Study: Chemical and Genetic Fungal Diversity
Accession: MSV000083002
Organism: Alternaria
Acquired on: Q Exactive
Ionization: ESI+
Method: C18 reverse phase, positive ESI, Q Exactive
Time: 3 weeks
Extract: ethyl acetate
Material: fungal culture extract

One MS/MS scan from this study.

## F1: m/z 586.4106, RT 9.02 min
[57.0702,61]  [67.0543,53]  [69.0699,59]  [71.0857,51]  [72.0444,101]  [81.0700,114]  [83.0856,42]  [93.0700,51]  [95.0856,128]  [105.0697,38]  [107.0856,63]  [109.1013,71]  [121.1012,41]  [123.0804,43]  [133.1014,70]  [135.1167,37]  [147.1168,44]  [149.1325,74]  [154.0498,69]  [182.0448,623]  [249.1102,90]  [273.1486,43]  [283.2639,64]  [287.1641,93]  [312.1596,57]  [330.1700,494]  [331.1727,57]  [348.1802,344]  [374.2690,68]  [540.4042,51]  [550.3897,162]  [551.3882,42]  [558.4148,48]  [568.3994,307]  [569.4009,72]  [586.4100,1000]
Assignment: The ion is C35H56NO6+. Confidence 0.97.
